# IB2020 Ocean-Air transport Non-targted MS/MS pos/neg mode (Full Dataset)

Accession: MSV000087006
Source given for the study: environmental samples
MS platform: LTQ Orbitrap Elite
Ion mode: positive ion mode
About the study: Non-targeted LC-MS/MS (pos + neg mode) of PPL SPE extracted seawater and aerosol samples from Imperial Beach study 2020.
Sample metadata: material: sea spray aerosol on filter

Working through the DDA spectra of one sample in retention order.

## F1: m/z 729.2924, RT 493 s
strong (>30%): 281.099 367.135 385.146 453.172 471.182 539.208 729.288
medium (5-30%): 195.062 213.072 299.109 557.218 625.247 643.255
Ion C32H50NaO17+, likely [M+Na]+ of C32H50O17; structure open. Class: Carboxylic acids and derivatives. Confidence 0.99.
Annotated peaks: 195.062 C8H12NaO4+; 213.072 C8H14NaO5+; 281.099 C12H18NaO6+; 299.109 C12H20NaO7+; 367.135 C16H24NaO8+; 385.146 C16H26NaO9+; 453.172 C20H30NaO10+; 471.182 C20H32NaO11+; 539.208 C24H36NaO12+; 557.218 C24H38NaO13+; 643.255 C28H44NaO15+; 729.288 C32H50NaO17+ (precursor)
Ranked candidates for C32H50O17 [M+Na]+: CC(O)CC(=O)OC(C)CC(=O)OC(C)CC(=O)OC(C)CC(=O)OC(C)CC(=O)OC(C)CC(=O)OC(C)CC(=O)OC(C)CC(=O)O (in silico), p=23%; other, p=77%

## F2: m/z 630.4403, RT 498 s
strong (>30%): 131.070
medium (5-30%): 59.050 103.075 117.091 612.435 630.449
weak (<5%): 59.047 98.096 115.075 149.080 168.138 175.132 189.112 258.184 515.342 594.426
Ion C30H64NO12+, likely [M+NH4]+ of C30H60O12; structure open. Confidence 0.93.
Annotated peaks: 59.050 C3H7O+; 103.075 C5H11O2+; 117.091 C6H13O2+; 131.070 C6H11O3+
Ranked candidates for C30H60O12 [M+NH4]+: CC(O)COC(C)COC(C)COC(C)COC(C)COC(C)COC(C)COC(C)COC(C)COC(C)C(=O)O (in silico), p=9%; CC(O)COC(C)COC(C)COC(C)COC(C)COC(C)COC(C)COC(C)COC(C)COCCC(=O)O, p=6%; other, p=85%

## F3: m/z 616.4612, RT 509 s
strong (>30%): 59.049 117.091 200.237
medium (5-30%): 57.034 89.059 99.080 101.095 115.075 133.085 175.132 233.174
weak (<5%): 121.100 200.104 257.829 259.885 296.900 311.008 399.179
Ion formula C30H66NO11+; adduct and structure open. Class: Organooxygen compounds. Confidence 0.99.
Annotated peaks: 57.034 C3H5O+; 59.049 C3H7O+; 89.059 C4H9O2+; 99.080 C6H11O+; 101.095 C6H13O+; 115.075 C6H11O2+; 117.091 C6H13O2+; 133.085 C6H13O3+; 175.132 C9H19O3+; 200.237 C13H30N+; 233.174 C12H25O4+

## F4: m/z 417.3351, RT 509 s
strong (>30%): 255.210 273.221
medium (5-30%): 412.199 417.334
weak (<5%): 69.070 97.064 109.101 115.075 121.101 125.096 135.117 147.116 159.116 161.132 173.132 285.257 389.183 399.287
Level 2: Tigogenin | C27H44O3 | [M+H]+ | CC1CCC2(OC1)OC1CC3C4CCC5CC(O)CCC5(C)C4CCC3(C)C1C2C.
Annotated peaks: 69.070 C5H9+; 97.064 C6H9O+; 109.101 C8H13+; 115.075 C6H11O2+; 121.101 C9H13+; 125.096 C8H13O+; 135.117 C10H15+; 147.116 C11H15+; 159.116 C12H15+; 161.132 C12H17+; 173.132 C13H17+; 255.210 C19H27+; 273.221 C19H29O+; 285.257 C21H33+; 417.334 C27H45O3+ (precursor)

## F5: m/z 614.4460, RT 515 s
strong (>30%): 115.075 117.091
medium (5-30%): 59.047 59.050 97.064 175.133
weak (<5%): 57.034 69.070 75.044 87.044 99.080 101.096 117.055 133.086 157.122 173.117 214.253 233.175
Ion C30H64NO11+, likely [M+NH4]+ of C30H60O11; structure open. Confidence 0.94.
Annotated peaks: 59.050 C3H7O+; 97.064 C6H9O+; 115.075 C6H11O2+; 117.091 C6H13O2+; 175.133 C9H19O3+
Ranked candidates for C30H60O11 [M+NH4]+: CC(O)COC(C)COC(C)COC(C)COC(C)COC(C)COC(C)COC(C)COC(C)COCC1CO1 (in silico), p=13%; other, p=87%

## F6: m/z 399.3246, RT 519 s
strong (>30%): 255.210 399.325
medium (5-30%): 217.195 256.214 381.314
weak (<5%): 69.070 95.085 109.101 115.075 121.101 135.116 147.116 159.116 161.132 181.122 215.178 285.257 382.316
Ion formula C27H43O2+; adduct and structure open. Confidence 1.00.
Annotated peaks: 217.195 C16H25+; 255.210 C19H27+; 381.314 C27H41O+; 399.325 C27H43O2+ (precursor)

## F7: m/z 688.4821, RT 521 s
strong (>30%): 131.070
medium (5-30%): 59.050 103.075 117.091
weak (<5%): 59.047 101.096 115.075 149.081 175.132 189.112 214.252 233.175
Ion C33H70NO13+, likely [M+NH4]+ of C33H66O13; structure open. Confidence 0.97.
Annotated peaks: 59.050 C3H7O+; 103.075 C5H11O2+; 117.091 C6H13O2+; 131.070 C6H11O3+
Ranked candidates for C33H66O13 [M+NH4]+: CC(O)COC(C)COC(C)COC(C)COC(C)COC(C)COC(C)COC(C)COC(C)COC(C)COC(C)C(=O)O (in silico), p=12%; CC(O)COC(C)COC(C)COC(C)COC(C)COC(C)COC(C)COC(C)COC(C)COC(C)COCCC(=O)O, p=6%; other, p=82%

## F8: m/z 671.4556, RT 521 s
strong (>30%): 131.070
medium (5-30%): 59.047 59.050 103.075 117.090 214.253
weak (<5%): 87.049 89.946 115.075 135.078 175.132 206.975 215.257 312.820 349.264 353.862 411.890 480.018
Ion formula C33H67O13+; adduct and structure open. This ion alone may not settle the call. Confidence 0.95.
Annotated peaks: 59.050 C3H7O+; 103.075 C5H11O2+; 117.090 C6H13O2+; 131.070 C6H11O3+

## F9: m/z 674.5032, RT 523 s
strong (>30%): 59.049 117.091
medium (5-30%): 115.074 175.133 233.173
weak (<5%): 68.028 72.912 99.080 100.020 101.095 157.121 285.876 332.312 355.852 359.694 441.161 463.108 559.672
C33H68O12, seen as [M+NH4]+; assigned to PPG (11), CC(O)COC(C)COC(C)COC(C)COC(C)COC(C)COC(C)COC(C)COC(C)COC(C)COC(C)CO. Confidence 0.91.
Annotated peaks: 59.049 C3H7O+; 115.074 C6H11O2+; 117.091 C6H13O2+; 157.121 C9H17O2+; 175.133 C9H19O3+
Ranked candidates for C33H68O12 [M+NH4]+: PPG (11), CC(O)COC(C)COC(C)COC(C)COC(C)COC(C)COC(C)COC(C)COC(C)COC(C)COC(C)CO, p=91%; other, p=9%

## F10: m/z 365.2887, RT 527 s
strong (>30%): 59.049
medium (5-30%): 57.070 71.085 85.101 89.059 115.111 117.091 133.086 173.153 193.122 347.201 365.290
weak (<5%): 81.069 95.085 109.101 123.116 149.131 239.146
Ion C19H41O6+, likely [M+H]+ of C19H40O6; structure open. Confidence 0.93.
Annotated peaks: 57.070 C4H9+; 59.049 C3H7O+; 71.085 C5H11+; 85.101 C6H13+; 89.059 C4H9O2+; 95.085 C7H11+; 109.101 C8H13+; 115.111 C7H15O+; 117.091 C6H13O2+; 133.086 C6H13O3+; 149.131 C11H17+; 173.153 C10H21O2+; 193.122 C12H17O2+; 365.290 C19H41O6+ (precursor)
Ranked candidates for C19H40O6 [M+H]+: 5,8,11,14-tetramethyl-4,7,10,13,16-pentaoxaicosan-2-ol, CCCCOCC(C)OCC(C)OCC(C)OCC(C)OCC(C)O, p=7%; CCCCOC(C)COC(C)COC(C)COC(C)COC(C)CO, p=6%; other, p=87%

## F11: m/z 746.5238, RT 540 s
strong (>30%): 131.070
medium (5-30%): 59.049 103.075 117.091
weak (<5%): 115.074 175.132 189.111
Ion C36H76NO14+, likely [M+NH4]+ of C36H72O14; structure open. Confidence 0.94.
Annotated peaks: 59.049 C3H7O+; 103.075 C5H11O2+; 117.091 C6H13O2+; 131.070 C6H11O3+
Ranked candidates for C36H72O14 [M+NH4]+: CC(O)COC(C)COC(C)COC(C)COC(C)COC(C)COC(C)COC(C)COC(C)COC(C)COC(C)COCCC(=O)O, p=16%; other, p=84%

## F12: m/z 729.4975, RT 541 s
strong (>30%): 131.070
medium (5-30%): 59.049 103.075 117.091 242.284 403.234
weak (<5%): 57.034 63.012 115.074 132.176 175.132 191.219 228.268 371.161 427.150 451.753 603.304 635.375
Ion formula C36H73O14+; adduct and structure open. This ion alone may not settle the call. Confidence 0.93.
Annotated peaks: 59.049 C3H7O+; 103.075 C5H11O2+; 117.091 C6H13O2+; 131.070 C6H11O3+

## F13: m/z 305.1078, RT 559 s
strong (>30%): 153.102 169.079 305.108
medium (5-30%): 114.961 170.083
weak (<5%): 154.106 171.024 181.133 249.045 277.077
C12H21N2O3PS, seen as [M+H]+; assigned to diazinon, CCOP(=S)(OCC)Oc1cc(C)nc(C(C)C)n1. Confidence 0.93.
Annotated peaks: 114.961 H4O3PS+; 169.079 C8H13N2S+; 305.108 C12H22N2O3PS+ (precursor)
Ranked candidates for C12H21N2O3PS [M+H]+: diazinon, CCOP(=S)(OCC)Oc1cc(C)nc(C(C)C)n1, p=93%; other, p=7%

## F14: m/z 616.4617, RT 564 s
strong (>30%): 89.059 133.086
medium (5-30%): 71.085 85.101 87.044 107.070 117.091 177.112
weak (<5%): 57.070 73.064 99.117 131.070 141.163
Ion C30H66NO11+, likely [M+NH4]+ of C30H62O11; structure open. Confidence 0.98.
Annotated peaks: 57.070 C4H9+; 71.085 C5H11+; 85.101 C6H13+; 87.044 C4H7O2+; 89.059 C4H9O2+; 107.070 C4H11O3+; 117.091 C6H13O2+; 131.070 C6H11O3+; 133.086 C6H13O3+; 177.112 C8H17O4+
Ranked candidates for C30H62O11 [M+NH4]+: CCCCCCCCCCOCCOCCOCCOCCOCCOCCOCCOCCOCCOCCO, p=46%; other, p=54%

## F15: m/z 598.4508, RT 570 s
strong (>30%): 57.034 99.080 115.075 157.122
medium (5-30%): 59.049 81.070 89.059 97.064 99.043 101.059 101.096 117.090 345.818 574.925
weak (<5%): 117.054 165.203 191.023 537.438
Ion C30H64NO10+, likely [M+NH4]+ of C30H60O10; structure open. Confidence 0.91.
Annotated peaks: 57.034 C3H5O+; 59.049 C3H7O+; 81.070 C6H9+; 89.059 C4H9O2+; 97.064 C6H9O+; 99.043 C5H7O2+; 99.080 C6H11O+; 101.059 C5H9O2+; 101.096 C6H13O+; 115.075 C6H11O2+; 117.054 C5H9O3+; 117.090 C6H13O2+; 157.122 C9H17O2+
Ranked candidates for C30H60O10 [M+NH4]+: C=CCOCC(C)OCC(C)OCC(C)OCC(C)OCC(C)OCC(C)OCC(C)OCC(C)OCC(C)O (in silico), p=18%; C=CCOC(C)COC(C)COC(C)COC(C)COC(C)COC(C)COC(C)COC(C)COC(C)CO (in silico), p=5%; other, p=77%

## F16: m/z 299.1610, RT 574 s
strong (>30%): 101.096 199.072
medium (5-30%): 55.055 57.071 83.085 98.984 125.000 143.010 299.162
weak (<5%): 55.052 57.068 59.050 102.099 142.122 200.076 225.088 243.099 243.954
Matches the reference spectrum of Bis(2-butoxyethyl) hydrogen phosphate. Formula C12H27O6P, ion [M+H]+, structure CCCCOCCOP(=O)(O)OCCOCCCC. No standard was run, so an isomer is possible.
Annotated peaks: 55.055 C4H7+; 57.071 C4H9+ from *CCCC; 59.050 C3H7O+; 83.085 C6H11+; 98.984 H4O4P+; 101.096 C6H13O+ from *CCOCCCC; 143.010 C2H8O5P+; 199.072 C6H16O5P+ from *OP(=O)(O)OCCOCCCC; 243.099 C8H20O6P+ from *OCCOP(=O)(O)OCCOCCCC; 299.162 C12H28O6P+ (precursor)

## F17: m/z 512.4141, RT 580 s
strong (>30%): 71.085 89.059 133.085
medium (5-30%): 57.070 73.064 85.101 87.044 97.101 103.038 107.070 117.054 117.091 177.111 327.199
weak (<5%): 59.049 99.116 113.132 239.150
Ion C26H58NO8+, likely [M+NH4]+ of C26H54O8; structure open. Confidence 0.91.
Annotated peaks: 57.070 C4H9+; 59.049 C3H7O+; 71.085 C5H11+; 73.064 C4H9O+; 85.101 C6H13+; 87.044 C4H7O2+; 89.059 C4H9O2+; 97.101 C7H13+; 99.116 C7H15+; 103.038 C4H7O3+; 107.070 C4H11O3+; 113.132 C8H17+; 117.054 C5H9O3+; 117.091 C6H13O2+; 133.085 C6H13O3+; 177.111 C8H17O4+
Ranked candidates for C26H54O8 [M+NH4]+: Dodecylheptaglycol, CCCCCCCCCCCCOCCOCCOCCOCCOCCOCCOCCO, p=32%; CCCCCCCCCCC(C)OCCOCCOCCOCCOCCOCCOCCO (in silico), p=4%; other, p=64%

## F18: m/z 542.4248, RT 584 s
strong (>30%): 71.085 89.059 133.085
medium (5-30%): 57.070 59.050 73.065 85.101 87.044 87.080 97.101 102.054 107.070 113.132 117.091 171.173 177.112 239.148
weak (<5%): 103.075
Ion C27H60NO9+, likely [M+NH4]+ of C27H56O9; structure open. Confidence 0.95.
Annotated peaks: 57.070 C4H9+; 59.050 C3H7O+; 71.085 C5H11+; 73.065 C4H9O+; 85.101 C6H13+; 87.044 C4H7O2+; 87.080 C5H11O+; 89.059 C4H9O2+; 97.101 C7H13+; 103.075 C5H11O2+; 107.070 C4H11O3+; 113.132 C8H17+; 117.091 C6H13O2+; 133.085 C6H13O3+; 171.173 C11H23O+; 177.112 C8H17O4+; 239.148 C10H23O6+
Ranked candidates for C27H56O9 [M+NH4]+: CCCCCCCCCCCOCCOCCOCCOCCOCCOCCOCCOCCO, p=59%; other, p=41%

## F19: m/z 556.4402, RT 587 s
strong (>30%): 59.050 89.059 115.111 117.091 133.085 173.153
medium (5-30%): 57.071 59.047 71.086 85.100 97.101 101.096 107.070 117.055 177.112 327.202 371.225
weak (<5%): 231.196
Ion C28H62NO9+, likely [M+NH4]+ of C28H58O9; structure open. Confidence 0.99.
Annotated peaks: 57.071 C4H9+; 59.050 C3H7O+; 71.086 C5H11+; 85.100 C6H13+; 89.059 C4H9O2+; 97.101 C7H13+; 101.096 C6H13O+; 107.070 C4H11O3+; 115.111 C7H15O+; 117.055 C5H9O3+; 117.091 C6H13O2+; 133.085 C6H13O3+; 173.153 C10H21O2+; 177.112 C8H17O4+
Ranked candidates for C28H58O9 [M+NH4]+: Octaethylene glycol monododecyl ether, CCCCCCCCCCCCOCCOCCOCCOCCOCCOCCOCCOCCO, p=30%; CCCCCCOCCOCCOCCOCCOCCOCCOCCOCCOCCCCCC, p=5%; CCCCOCC(C)OCC(C)OCC(C)OCC(C)OCC(C)OCC(C)OCC(C)OCC(C)O, p=3%; other, p=62%

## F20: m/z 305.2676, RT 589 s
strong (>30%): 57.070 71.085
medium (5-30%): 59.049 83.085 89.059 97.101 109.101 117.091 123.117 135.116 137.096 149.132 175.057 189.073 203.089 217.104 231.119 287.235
Ion C17H37O4+, likely [M+H]+ of C17H36O4; structure open. Confidence 0.92.
Annotated peaks: 57.070 C4H9+; 59.049 C3H7O+; 71.085 C5H11+; 83.085 C6H11+; 97.101 C7H13+; 109.101 C8H13+; 117.091 C6H13O2+; 123.117 C9H15+; 135.116 C10H15+; 137.096 C9H13O+; 149.132 C11H17+
Ranked candidates for C17H36O4 [M+H]+: CCCCC(CC)COCC(C)OCC(C)OCC(C)O, p=9%; 2-[2-(2-undecoxyethoxy)ethoxy]ethanol, CCCCCCCCCCCOCCOCCOCCO, p=7%; 2-[2-[2-(2-ethylhexoxy)propoxy]propoxy]propan-1-ol, CCCCC(CC)COC(C)COC(C)COC(C)CO, p=6%; other, p=78%

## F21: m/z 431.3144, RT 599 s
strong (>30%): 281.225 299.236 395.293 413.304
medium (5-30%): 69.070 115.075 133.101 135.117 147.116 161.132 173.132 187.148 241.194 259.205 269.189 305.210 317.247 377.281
[M+H]+ of C27H42O4. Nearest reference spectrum Hecogenin, CC1CCC2(OC1)OC1CC3C4CCC5CC(O)CCC5(C)C4CC(=O)C3(C)C1C2C; the fit is partial, so an isomer is as likely.
Annotated peaks: 69.070 C5H9+; 147.116 C11H15+; 173.132 C13H17+; 187.148 C14H19+; 281.225 C21H29+; 299.236 C21H31O+; 317.247 C21H33O2+; 395.293 C27H39O2+; 413.304 C27H41O3+

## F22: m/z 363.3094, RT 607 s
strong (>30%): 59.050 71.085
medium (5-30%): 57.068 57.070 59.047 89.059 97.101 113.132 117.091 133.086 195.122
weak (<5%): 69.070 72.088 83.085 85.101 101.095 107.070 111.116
Ion C20H43O5+, likely [M+H]+ of C20H42O5; structure open. Class: Organooxygen compounds. Confidence 0.96.
Annotated peaks: 57.070 C4H9+; 59.050 C3H7O+; 71.085 C5H11+; 83.085 C6H11+; 97.101 C7H13+; 113.132 C8H17+; 117.091 C6H13O2+; 195.122 C8H19O5+
Ranked candidates for C20H42O5 [M+H]+: CCCCC(CC)COCC(C)OCC(C)OCC(C)OCC(C)O, p=17%; CCCCCCCCOCC(C)OCC(C)OCC(C)OCC(C)O, p=14%; 3,6,9,12-Tetraoxatetracosan-1-ol, CCCCCCCCCCCCOCCOCCOCCOCCO, p=7%; 2-[2-[2-(2-octoxypropoxy)propoxy]propoxy]propan-1-ol, CCCCCCCCOC(C)COC(C)COC(C)COC(C)CO, p=4%; CCCCC(CC)COC(C)COC(C)COC(C)COC(C)CO, p=3%; other, p=55%

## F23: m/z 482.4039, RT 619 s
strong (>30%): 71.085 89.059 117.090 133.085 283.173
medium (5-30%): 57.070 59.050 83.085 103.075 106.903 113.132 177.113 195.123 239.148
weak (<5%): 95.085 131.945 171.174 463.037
Ion C25H56NO7+, likely [M+NH4]+ of C25H52O7; structure open. Confidence 0.95.
Annotated peaks: 57.070 C4H9+; 59.050 C3H7O+; 71.085 C5H11+; 83.085 C6H11+; 95.085 C7H11+; 103.075 C5H11O2+; 113.132 C8H17+; 117.090 C6H13O2+; 171.174 C11H23O+; 195.123 C8H19O5+; 239.148 C10H23O6+; 283.173 C12H27O7+
Ranked candidates for C25H52O7 [M+NH4]+: CCCCCCCCCCCCCOCCOCCOCCOCCOCCOCCO, p=30%; CC(C)CCCCCCCCCCOCCOCCOCCOCCOCCOCCO, p=11%; other, p=59%

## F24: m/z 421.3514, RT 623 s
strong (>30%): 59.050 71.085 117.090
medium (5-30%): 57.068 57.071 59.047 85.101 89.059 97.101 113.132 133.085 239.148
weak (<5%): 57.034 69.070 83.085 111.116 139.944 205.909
Ion C23H49O6+, likely [M+H]+ of C23H48O6; structure open. Confidence 0.97.
Annotated peaks: 57.071 C4H9+; 59.050 C3H7O+; 69.070 C5H9+; 71.085 C5H11+; 85.101 C6H13+; 97.101 C7H13+; 111.116 C8H15+; 113.132 C8H17+; 117.090 C6H13O2+; 239.148 C10H23O6+
Ranked candidates for C23H48O6 [M+H]+: CCCCCCCCOCC(C)OCC(C)OCC(C)OCC(C)OCC(C)O (in silico), p=6%; CCCCCCCCOC(C)COC(C)COC(C)COC(C)COC(C)CO, p=5%; CCCCC(CC)COCC(C)OCC(C)OCC(C)OCC(C)OCC(C)O (in silico), p=4%; other, p=85%

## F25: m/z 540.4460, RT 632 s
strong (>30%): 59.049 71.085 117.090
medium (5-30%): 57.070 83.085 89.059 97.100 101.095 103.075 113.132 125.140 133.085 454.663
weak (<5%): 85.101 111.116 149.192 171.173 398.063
Ion C28H62NO8+, likely [M+NH4]+ of C28H58O8; structure open. Confidence 0.97.
Annotated peaks: 57.070 C4H9+; 59.049 C3H7O+; 71.085 C5H11+; 83.085 C6H11+; 85.101 C6H13+; 97.100 C7H13+; 101.095 C6H13O+; 103.075 C5H11O2+; 111.116 C8H15+; 113.132 C8H17+; 117.090 C6H13O2+; 171.173 C11H23O+
Ranked candidates for C28H58O8 [M+NH4]+: CCCCCCCCCCCCCCOCCOCCOCCOCCOCCOCCOCCO, p=30%; CCCCCCCCCCCCOCC(C)OCC(C)OCCOCCOCCOCCOCCO, p=17%; other, p=53%

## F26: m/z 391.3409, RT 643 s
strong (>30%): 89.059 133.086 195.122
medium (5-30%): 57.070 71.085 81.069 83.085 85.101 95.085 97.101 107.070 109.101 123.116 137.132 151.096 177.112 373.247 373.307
Ion C22H47O5+, likely [M+H]+ of C22H46O5; structure open. Confidence 0.96.
Annotated peaks: 57.070 C4H9+; 71.085 C5H11+; 81.069 C6H9+; 83.085 C6H11+; 85.101 C6H13+; 95.085 C7H11+; 97.101 C7H13+; 107.070 C4H11O3+; 109.101 C8H13+; 123.116 C9H15+; 137.132 C10H17+; 151.096 C6H15O4+; 195.122 C8H19O5+
Ranked candidates for C22H46O5 [M+H]+: 2-[2-[2-(2-tetradecoxyethoxy)ethoxy]ethoxy]ethanol, CCCCCCCCCCCCCCOCCOCCOCCOCCO, p=37%; other, p=63%

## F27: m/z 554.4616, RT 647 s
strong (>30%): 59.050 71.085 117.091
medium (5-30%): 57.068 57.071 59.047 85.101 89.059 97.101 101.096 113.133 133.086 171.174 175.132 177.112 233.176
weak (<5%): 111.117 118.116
Ion C29H64NO8+, likely [M+NH4]+ of C29H60O8; structure open. Confidence 0.95.
Annotated peaks: 57.071 C4H9+; 59.050 C3H7O+; 71.085 C5H11+; 85.101 C6H13+; 97.101 C7H13+; 101.096 C6H13O+; 113.133 C8H17+; 117.091 C6H13O2+; 171.174 C11H23O+; 175.132 C9H19O3+
Ranked candidates for C29H60O8 [M+NH4]+: CCCCCCCCOCC(C)OCC(C)OCC(C)OCC(C)OCC(C)OCC(C)OCC(C)O (in silico), p=15%; CCCCC(CC)COCC(C)OCC(C)OCC(C)OCC(C)OCC(C)OCC(C)OCC(C)O (in silico), p=3%; other, p=82%

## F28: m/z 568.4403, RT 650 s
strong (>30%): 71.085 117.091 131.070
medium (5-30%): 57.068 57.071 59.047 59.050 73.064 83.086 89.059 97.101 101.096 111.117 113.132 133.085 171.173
Ion C29H62NO9+, likely [M+NH4]+ of C29H58O9; structure open. Class: Organooxygen compounds. Confidence 0.96.
Annotated peaks: 57.071 C4H9+; 59.050 C3H7O+; 71.085 C5H11+; 73.064 C4H9O+; 83.086 C6H11+; 89.059 C4H9O2+; 97.101 C7H13+; 101.096 C6H13O+; 111.117 C8H15+; 113.132 C8H17+; 117.091 C6H13O2+; 131.070 C6H11O3+; 133.085 C6H13O3+; 171.173 C11H23O+

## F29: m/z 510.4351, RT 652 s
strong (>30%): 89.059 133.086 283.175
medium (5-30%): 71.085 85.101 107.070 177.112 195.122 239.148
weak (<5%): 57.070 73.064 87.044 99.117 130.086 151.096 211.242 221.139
Ion C27H60NO7+, likely [M+NH4]+ of C27H56O7; structure open. Confidence 0.96.
Annotated peaks: 71.085 C5H11+; 85.101 C6H13+; 107.070 C4H11O3+; 151.096 C6H15O4+; 195.122 C8H19O5+; 239.148 C10H23O6+; 283.175 C12H27O7+
Ranked candidates for C27H56O7 [M+NH4]+: CCCCCCCCCCCCCCCOCCOCCOCCOCCOCCOCCO, p=50%; other, p=50%
